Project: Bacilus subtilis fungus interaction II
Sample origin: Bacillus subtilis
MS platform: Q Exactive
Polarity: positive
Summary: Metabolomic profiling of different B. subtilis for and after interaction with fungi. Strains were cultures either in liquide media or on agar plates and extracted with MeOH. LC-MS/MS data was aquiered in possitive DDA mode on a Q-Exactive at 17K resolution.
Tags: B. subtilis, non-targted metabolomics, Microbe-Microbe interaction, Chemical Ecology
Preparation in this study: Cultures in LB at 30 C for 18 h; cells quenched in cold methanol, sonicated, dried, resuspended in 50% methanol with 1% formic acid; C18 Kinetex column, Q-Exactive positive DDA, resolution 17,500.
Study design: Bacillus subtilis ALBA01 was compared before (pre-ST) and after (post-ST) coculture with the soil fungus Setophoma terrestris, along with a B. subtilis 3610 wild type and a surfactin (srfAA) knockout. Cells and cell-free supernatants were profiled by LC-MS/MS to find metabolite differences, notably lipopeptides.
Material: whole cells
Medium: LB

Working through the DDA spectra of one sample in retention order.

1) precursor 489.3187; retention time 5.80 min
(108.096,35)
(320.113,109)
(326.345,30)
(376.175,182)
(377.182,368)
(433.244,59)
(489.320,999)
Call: Unassigned.

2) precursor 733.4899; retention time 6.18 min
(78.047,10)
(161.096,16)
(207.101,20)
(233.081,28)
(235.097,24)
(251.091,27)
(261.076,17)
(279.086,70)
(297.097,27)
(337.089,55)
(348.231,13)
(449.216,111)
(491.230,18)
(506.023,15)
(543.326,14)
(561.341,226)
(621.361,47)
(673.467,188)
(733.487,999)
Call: Not annotated.

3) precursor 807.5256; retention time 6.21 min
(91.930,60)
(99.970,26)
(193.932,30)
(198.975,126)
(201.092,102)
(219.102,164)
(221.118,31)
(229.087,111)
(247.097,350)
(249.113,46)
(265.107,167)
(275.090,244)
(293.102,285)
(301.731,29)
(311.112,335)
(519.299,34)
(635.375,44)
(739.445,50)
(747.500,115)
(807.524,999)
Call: Unknown.

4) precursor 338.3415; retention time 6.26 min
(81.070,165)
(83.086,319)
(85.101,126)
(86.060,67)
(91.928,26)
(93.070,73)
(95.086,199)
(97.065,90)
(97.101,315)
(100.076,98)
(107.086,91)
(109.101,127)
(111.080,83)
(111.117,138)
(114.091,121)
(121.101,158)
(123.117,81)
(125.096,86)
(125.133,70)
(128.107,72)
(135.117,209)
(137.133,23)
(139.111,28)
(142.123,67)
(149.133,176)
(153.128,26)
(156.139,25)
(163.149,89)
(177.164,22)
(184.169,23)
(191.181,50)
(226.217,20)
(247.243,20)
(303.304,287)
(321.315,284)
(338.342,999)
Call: Likely formula C22H43NO ([M+H]+, ion C22H44NO+). Likely class: Fatty Acyls. Confidence 0.96.
Assigned peaks: m/z 81.070 C6H9+; m/z 83.086 C6H11+; m/z 85.101 C6H13+; m/z 86.060 C4H8NO+; m/z 93.070 C7H9+; m/z 95.086 C7H11+; m/z 97.065 C6H9O+; m/z 97.101 C7H13+; m/z 100.076 C5H10NO+; m/z 107.086 C8H11+; m/z 109.101 C8H13+; m/z 111.080 C7H11O+; m/z 111.117 C8H15+; m/z 114.091 C6H12NO+; m/z 121.101 C9H13+; m/z 123.117 C9H15+; m/z 125.096 C8H13O+; m/z 125.133 C9H17+; m/z 128.107 C7H14NO+; m/z 135.117 C10H15+; m/z 137.133 C10H17+; m/z 139.111 C9H15O+; m/z 142.123 C8H16NO+; m/z 149.133 C11H17+; m/z 153.128 C10H17O+; m/z 156.139 C9H18NO+; m/z 163.149 C12H19+; m/z 177.164 C13H21+; m/z 184.169 C11H22NO+; m/z 226.217 C14H28NO+; m/z 303.304 C22H39+ loss of H2O + NH3; m/z 321.315 C22H41O+ loss of NH3; m/z 338.342 precursor

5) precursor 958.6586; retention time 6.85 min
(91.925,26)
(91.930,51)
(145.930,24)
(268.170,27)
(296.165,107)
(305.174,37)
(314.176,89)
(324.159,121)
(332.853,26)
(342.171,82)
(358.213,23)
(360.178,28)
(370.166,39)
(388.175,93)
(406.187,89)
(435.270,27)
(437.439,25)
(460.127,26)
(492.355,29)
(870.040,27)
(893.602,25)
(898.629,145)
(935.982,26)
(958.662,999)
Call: No confident match or formula.

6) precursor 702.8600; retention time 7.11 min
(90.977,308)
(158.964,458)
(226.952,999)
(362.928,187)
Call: Unknown.

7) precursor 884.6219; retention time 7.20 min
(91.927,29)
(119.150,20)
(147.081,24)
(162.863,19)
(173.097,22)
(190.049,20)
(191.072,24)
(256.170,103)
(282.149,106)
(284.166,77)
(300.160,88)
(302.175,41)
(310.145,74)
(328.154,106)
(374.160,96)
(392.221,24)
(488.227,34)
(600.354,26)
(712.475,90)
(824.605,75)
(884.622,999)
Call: No annotation.

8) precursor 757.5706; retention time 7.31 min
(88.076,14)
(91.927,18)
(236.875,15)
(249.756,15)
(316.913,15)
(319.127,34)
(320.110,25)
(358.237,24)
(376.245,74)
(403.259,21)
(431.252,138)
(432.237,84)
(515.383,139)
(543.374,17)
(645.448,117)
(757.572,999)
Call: Unknown.

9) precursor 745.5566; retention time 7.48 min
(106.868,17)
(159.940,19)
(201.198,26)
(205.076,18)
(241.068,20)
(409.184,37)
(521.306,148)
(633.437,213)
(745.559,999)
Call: Not annotated.

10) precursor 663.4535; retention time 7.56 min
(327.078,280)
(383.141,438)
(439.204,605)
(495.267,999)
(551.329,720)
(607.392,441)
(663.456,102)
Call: Level 2: Tris(2,4-di-tert-butylphenyl)phosphate | C42H63O4P | [M+H]+ | CC(C)(C)c1ccc(OP(=O)(Oc2ccc(C(C)(C)C)cc2C(C)(C)C)Oc2ccc(C(C)(C)C)cc2C(C)(C)C)c(C(C)(C)C)c1. Class: Organic phosphoric acids and derivatives.
Assigned peaks: m/z 383.141 C22H24O4P+; m/z 439.204 C26H32O4P+; m/z 495.267 C30H40O4P+; m/z 551.329 C34H48O4P+; m/z 607.392 C38H56O4P+ loss of C4H8; m/z 663.456 precursor

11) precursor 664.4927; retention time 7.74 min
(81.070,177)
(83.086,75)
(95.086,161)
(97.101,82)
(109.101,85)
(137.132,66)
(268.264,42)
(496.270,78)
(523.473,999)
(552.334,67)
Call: phosphatidylethanolamine; PE 30:0; C35H70NO8P; [M+H]+.
Assigned peaks: m/z 81.070 C6H9+; m/z 83.086 C6H11+; m/z 95.086 C7H11+; m/z 97.101 C7H13+; m/z 109.101 C8H13+; m/z 137.132 C10H17+; m/z 268.264 C17H34NO+; m/z 523.473 C33H63O4+

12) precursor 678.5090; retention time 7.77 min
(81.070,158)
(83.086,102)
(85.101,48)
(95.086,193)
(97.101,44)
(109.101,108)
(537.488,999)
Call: Fragments are those of a phosphatidylethanolamine. Mass fits PE 31:0, C36H72NO8P, as [M+H]+.
Assigned peaks: m/z 81.070 C6H9+; m/z 83.086 C6H11+; m/z 85.101 C6H13+; m/z 95.086 C7H11+; m/z 97.101 C7H13+; m/z 109.101 C8H13+; m/z 537.488 C34H65O4+
